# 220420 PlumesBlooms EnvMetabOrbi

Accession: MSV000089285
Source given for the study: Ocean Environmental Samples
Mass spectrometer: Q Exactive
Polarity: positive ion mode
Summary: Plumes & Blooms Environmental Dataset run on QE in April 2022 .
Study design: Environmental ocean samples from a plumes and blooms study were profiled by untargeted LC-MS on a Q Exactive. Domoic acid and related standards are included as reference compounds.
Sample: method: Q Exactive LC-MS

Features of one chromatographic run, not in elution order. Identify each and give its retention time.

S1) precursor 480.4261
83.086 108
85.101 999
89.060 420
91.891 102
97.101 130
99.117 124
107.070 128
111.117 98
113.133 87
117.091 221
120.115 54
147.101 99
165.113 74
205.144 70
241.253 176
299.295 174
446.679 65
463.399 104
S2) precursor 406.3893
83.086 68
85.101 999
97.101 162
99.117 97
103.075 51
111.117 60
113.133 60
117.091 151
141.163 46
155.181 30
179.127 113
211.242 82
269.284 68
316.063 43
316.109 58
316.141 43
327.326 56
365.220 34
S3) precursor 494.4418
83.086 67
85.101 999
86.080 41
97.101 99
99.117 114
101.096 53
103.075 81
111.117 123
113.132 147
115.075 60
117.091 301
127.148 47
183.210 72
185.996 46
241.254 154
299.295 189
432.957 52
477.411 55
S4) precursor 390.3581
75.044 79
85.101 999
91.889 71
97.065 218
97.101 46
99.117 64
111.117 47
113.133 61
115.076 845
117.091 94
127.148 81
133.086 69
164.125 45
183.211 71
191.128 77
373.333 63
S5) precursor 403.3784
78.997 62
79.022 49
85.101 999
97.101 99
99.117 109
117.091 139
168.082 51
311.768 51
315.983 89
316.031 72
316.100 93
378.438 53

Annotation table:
S1 (480.4261): Ion C26H58NO6+, likely [M+NH4]+ of C26H54O6; structure open. Likely class: Organooxygen compounds. Eluted at 11.7 min.
Candidates for C26H54O6 [M+NH4]+, with the chance of each: 0.47 CCCCCCCCCCCCCOCC(C)OCC(C)OCC(C)OCCOCCO; 0.53 not listed
Annotated peaks: m/z 83.086 C6H11+; m/z 85.101 C6H13+; m/z 97.101 C7H13+; m/z 99.117 C7H15+; m/z 107.070 C4H11O3+; m/z 111.117 C8H15+; m/z 113.133 C8H17+; m/z 117.091 C6H13O2+; m/z 147.101 C7H15O3+; m/z 165.113 C7H17O4+; m/z 205.144 C10H21O4+; m/z 241.253 C16H33O+; m/z 463.399 C26H55O6+ (NH3 lost)
S2 (406.3893): Ion C23H52NO4+, likely [M+NH4]+ of C23H48O4; structure open. Estimated probability 0.97. Eluted at 12.1 min.
Annotated peaks: m/z 83.086 C6H11+; m/z 85.101 C6H13+; m/z 97.101 C7H13+; m/z 99.117 C7H15+; m/z 103.075 C5H11O2+; m/z 111.117 C8H15+; m/z 113.133 C8H17+; m/z 117.091 C6H13O2+; m/z 141.163 C10H21+; m/z 179.127 C8H19O4+; m/z 211.242 C15H31+ (C8H21NO4 lost); m/z 327.326 C21H43O2+ (C2H9NO2 lost)
S3 (494.4418): Ion C27H60NO6+, likely [M+NH4]+ of C27H56O6; structure open. Likely class: Organooxygen compounds. Estimated probability 0.98. Eluted at 12.0 min.
Annotated peaks: m/z 83.086 C6H11+; m/z 85.101 C6H13+; m/z 97.101 C7H13+; m/z 99.117 C7H15+; m/z 101.096 C6H13O+; m/z 103.075 C5H11O2+; m/z 111.117 C8H15+; m/z 113.132 C8H17+; m/z 115.075 C6H11O2+; m/z 117.091 C6H13O2+; m/z 127.148 C9H19+; m/z 183.210 C13H27+; m/z 241.254 C16H33O+
S4 (390.3581): Ion C22H48NO4+, likely [M+NH4]+ of C22H44O4; structure open. Estimated probability 0.98. Eluted at 11.7 min.
Annotated peaks: m/z 75.044 C3H7O2+; m/z 85.101 C6H13+; m/z 97.065 C6H9O+; m/z 97.101 C7H13+; m/z 99.117 C7H15+; m/z 111.117 C8H15+; m/z 113.133 C8H17+; m/z 115.076 C6H11O2+; m/z 117.091 C6H13O2+; m/z 127.148 C9H19+; m/z 183.211 C13H27+; m/z 191.128 C9H19O4+ (C13H29N lost)
S5 (403.3784): Ion formula C24H51O4+; adduct and structure open. This ion alone may not settle the call. Eluted at 12.5 min.
Annotated peaks: m/z 85.101 C6H13+; m/z 97.101 C7H13+; m/z 99.117 C7H15+; m/z 117.091 C6H13O2+
